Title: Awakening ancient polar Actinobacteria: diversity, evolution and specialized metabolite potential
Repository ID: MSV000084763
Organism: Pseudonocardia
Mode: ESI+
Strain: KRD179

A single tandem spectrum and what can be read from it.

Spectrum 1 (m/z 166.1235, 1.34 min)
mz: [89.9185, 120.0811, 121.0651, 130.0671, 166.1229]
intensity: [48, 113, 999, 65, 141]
ion: [null, "C8H10N+ loss of C2H6O", "C8H9O+ loss of C2H7N", null, "C10H16NO+ (precursor)"]

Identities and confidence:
1 (166.1235): Ion formula C10H16NO+; adduct and structure open. Confidence 1.00.
